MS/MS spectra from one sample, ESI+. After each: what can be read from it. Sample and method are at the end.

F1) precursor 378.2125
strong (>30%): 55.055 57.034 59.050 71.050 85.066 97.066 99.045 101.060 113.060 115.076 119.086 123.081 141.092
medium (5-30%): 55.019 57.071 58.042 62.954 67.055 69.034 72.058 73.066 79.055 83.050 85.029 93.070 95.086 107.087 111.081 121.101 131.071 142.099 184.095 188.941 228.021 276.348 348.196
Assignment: Ion formula C17H32NO8+; adduct and structure open. Estimated probability 0.91. Observed at 23.4 min.
Assigned peaks: 141.092: C8H13O2+ | 131.071: C6H11O3+ | 123.081: C8H11O+ | 121.101: C9H13+ | 119.086: C9H11+ | 115.076: C6H11O2+ | 113.060: C6H9O2+ | 111.081: C7H11O+ | 107.087: C8H11+ | 101.060: C5H9O2+ | 99.045: C5H7O2+ | 97.066: C6H9O+ | 95.086: C7H11+ | 93.070: C7H9+ | 85.066: C5H9O+ | 85.029: C4H5O2+ | 83.050: C5H7O+ | 79.055: C6H7+ | 73.066: C4H9O+ | 71.050: C4H7O+ | 69.034: C4H5O+ | 67.055: C5H7+ | 59.050: C3H7O+ | 57.071: C4H9+ | 57.034: C3H5O+ | 55.055: C4H7+ | 55.019: C3H3O+
Possible structures for C17H28O8 [M+NH4]+ (probability): C(OCC(COCC1CO1)(COCC1CO1)COCC1CO1)C1CO1 (0.17) | none of these (0.83)

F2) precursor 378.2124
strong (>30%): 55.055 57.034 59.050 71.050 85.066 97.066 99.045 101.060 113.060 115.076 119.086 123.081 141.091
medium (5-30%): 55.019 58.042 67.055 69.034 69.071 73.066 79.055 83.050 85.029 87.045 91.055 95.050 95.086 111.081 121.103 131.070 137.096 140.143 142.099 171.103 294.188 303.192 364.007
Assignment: Ion formula C17H32NO8+; adduct and structure open. Estimated probability 0.91. Observed at 23.4 min.
Assigned peaks: 171.103: C9H15O3+ | 141.091: C8H13O2+ | 137.096: C9H13O+ | 131.070: C6H11O3+ | 123.081: C8H11O+ | 121.103: C9H13+ | 119.086: C9H11+ | 115.076: C6H11O2+ | 113.060: C6H9O2+ | 111.081: C7H11O+ | 101.060: C5H9O2+ | 99.045: C5H7O2+ | 97.066: C6H9O+ | 95.086: C7H11+ | 95.050: C6H7O+ | 91.055: C7H7+ | 87.045: C4H7O2+ | 85.066: C5H9O+ | 85.029: C4H5O2+ | 83.050: C5H7O+ | 79.055: C6H7+ | 73.066: C4H9O+ | 71.050: C4H7O+ | 69.071: C5H9+ | 69.034: C4H5O+ | 67.055: C5H7+ | 59.050: C3H7O+ | 57.034: C3H5O+ | 55.055: C4H7+ | 55.019: C3H3O+
Possible structures for C17H28O8 [M+NH4]+ (probability): C(OCC(COCC1CO1)(COCC1CO1)COCC1CO1)C1CO1 (0.17) | none of these (0.83)

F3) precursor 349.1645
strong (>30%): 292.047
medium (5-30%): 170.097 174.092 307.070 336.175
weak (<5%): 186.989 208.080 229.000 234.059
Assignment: No annotation. Observed at 23.5 min.

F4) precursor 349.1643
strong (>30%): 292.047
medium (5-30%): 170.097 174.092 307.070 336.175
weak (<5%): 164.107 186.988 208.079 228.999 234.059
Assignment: Unknown. Observed at 23.5 min.

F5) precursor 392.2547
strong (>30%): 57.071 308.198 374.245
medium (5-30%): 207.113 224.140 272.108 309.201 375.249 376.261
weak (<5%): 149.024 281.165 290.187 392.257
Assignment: Best ion formula, uncertain: C21H34N3O4+. Estimated probability 0.75. Observed at 23.6 min.
Assigned peaks: 392.257: C21H34N3O4+ (precursor) | 374.245: C21H32N3O3+ | 308.198: C16H26N3O3+ | 281.165: C18H21N2O+ | 224.140: C11H18N3O2+ | 207.113: C11H15N2O2+ | 57.071: C4H9+

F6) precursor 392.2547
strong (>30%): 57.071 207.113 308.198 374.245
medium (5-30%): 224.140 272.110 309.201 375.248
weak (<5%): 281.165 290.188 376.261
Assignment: Best ion formula, uncertain: C21H34N3O4+. Estimated probability 0.75. Observed at 23.6 min.
Assigned peaks: 374.245: C21H32N3O3+ | 308.198: C16H26N3O3+ | 290.188: C16H24N3O2+ | 224.140: C11H18N3O2+ | 207.113: C11H15N2O2+ | 57.071: C4H9+

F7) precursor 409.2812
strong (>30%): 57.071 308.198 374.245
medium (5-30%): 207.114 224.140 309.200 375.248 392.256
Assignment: Best ion formula, uncertain: C21H37N4O4+. Estimated probability 0.57. Observed at 23.6 min.
Assigned peaks: 392.256: C21H34N3O4+ | 374.245: C21H32N3O3+ | 308.198: C16H26N3O3+ | 224.140: C11H18N3O2+ | 207.114: C11H15N2O2+ | 57.071: C4H9+

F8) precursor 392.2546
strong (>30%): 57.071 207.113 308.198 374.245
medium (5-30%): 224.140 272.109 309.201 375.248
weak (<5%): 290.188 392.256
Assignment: Best ion formula, uncertain: C21H34N3O4+. Estimated probability 0.75. Observed at 23.6 min.
Assigned peaks: 392.256: C21H34N3O4+ (precursor) | 374.245: C21H32N3O3+ | 308.198: C16H26N3O3+ | 290.188: C16H24N3O2+ | 224.140: C11H18N3O2+ | 207.113: C11H15N2O2+ | 57.071: C4H9+

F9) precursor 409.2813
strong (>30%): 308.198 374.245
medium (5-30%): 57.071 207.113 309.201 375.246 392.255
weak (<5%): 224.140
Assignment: Best ion formula, uncertain: C21H37N4O4+. Estimated probability 0.57. Observed at 23.6 min.
Assigned peaks: 392.255: C21H34N3O4+ | 374.245: C21H32N3O3+ | 308.198: C16H26N3O3+ | 207.113: C11H15N2O2+ | 57.071: C4H9+

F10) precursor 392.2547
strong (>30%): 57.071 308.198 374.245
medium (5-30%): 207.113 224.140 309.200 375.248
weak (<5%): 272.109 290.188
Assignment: Best ion formula, uncertain: C21H34N3O4+. Estimated probability 0.75. Observed at 23.6 min.
Assigned peaks: 374.245: C21H32N3O3+ | 308.198: C16H26N3O3+ | 224.140: C11H18N3O2+ | 207.113: C11H15N2O2+ | 57.071: C4H9+

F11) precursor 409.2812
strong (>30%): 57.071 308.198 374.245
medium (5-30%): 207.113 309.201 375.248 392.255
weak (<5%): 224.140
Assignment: Best ion formula, uncertain: C21H37N4O4+. Estimated probability 0.57. Observed at 23.6 min.
Assigned peaks: 392.255: C21H34N3O4+ | 374.245: C21H32N3O3+ | 308.198: C16H26N3O3+ | 224.140: C11H18N3O2+ | 207.113: C11H15N2O2+ | 57.071: C4H9+

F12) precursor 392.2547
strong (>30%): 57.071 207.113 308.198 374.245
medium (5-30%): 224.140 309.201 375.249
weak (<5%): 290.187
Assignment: Best ion formula, uncertain: C21H34N3O4+. Estimated probability 0.75. Observed at 23.6 min.
Assigned peaks: 374.245: C21H32N3O3+ | 308.198: C16H26N3O3+ | 290.187: C16H24N3O2+ | 224.140: C11H18N3O2+ | 207.113: C11H15N2O2+ | 57.071: C4H9+

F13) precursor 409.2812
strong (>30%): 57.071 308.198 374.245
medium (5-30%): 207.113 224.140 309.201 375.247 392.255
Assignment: Best ion formula, uncertain: C21H37N4O4+. Estimated probability 0.57. Observed at 23.6 min.
Assigned peaks: 392.255: C21H34N3O4+ | 374.245: C21H32N3O3+ | 308.198: C16H26N3O3+ | 224.140: C11H18N3O2+ | 207.113: C11H15N2O2+ | 57.071: C4H9+

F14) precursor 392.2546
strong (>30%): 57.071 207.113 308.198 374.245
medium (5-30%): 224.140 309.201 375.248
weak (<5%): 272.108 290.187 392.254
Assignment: Best ion formula, uncertain: C21H34N3O4+. Estimated probability 0.75. Observed at 23.6 min.
Assigned peaks: 392.254: C21H34N3O4+ (precursor) | 374.245: C21H32N3O3+ | 308.198: C16H26N3O3+ | 290.187: C16H24N3O2+ | 224.140: C11H18N3O2+ | 207.113: C11H15N2O2+ | 57.071: C4H9+

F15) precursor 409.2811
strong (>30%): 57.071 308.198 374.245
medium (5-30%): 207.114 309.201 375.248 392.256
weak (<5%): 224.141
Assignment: Best ion formula, uncertain: C21H37N4O4+. Estimated probability 0.57. Observed at 23.6 min.
Assigned peaks: 392.256: C21H34N3O4+ | 374.245: C21H32N3O3+ | 308.198: C16H26N3O3+ | 224.141: C11H18N3O2+ | 207.114: C11H15N2O2+ | 57.071: C4H9+

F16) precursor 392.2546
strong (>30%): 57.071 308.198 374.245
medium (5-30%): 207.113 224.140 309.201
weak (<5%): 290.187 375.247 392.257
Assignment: Best ion formula, uncertain: C21H34N3O4+. Estimated probability 0.75. Observed at 23.6 min.
Assigned peaks: 392.257: C21H34N3O4+ (precursor) | 374.245: C21H32N3O3+ | 308.198: C16H26N3O3+ | 290.187: C16H24N3O2+ | 224.140: C11H18N3O2+ | 207.113: C11H15N2O2+ | 57.071: C4H9+

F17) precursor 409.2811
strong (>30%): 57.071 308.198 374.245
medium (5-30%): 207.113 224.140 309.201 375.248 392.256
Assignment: Best ion formula, uncertain: C21H37N4O4+. Estimated probability 0.57. Observed at 23.6 min.
Assigned peaks: 392.256: C21H34N3O4+ | 374.245: C21H32N3O3+ | 308.198: C16H26N3O3+ | 224.140: C11H18N3O2+ | 207.113: C11H15N2O2+ | 57.071: C4H9+

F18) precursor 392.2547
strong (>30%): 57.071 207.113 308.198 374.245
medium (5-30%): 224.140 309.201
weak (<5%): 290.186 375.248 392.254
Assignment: Best ion formula, uncertain: C21H34N3O4+. Estimated probability 0.75. Observed at 23.6 min.
Assigned peaks: 392.254: C21H34N3O4+ (precursor) | 374.245: C21H32N3O3+ | 308.198: C16H26N3O3+ | 224.140: C11H18N3O2+ | 207.113: C11H15N2O2+ | 57.071: C4H9+

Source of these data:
Sample metadata: method: hydroxyl derivatization; run type: blank
Dataset: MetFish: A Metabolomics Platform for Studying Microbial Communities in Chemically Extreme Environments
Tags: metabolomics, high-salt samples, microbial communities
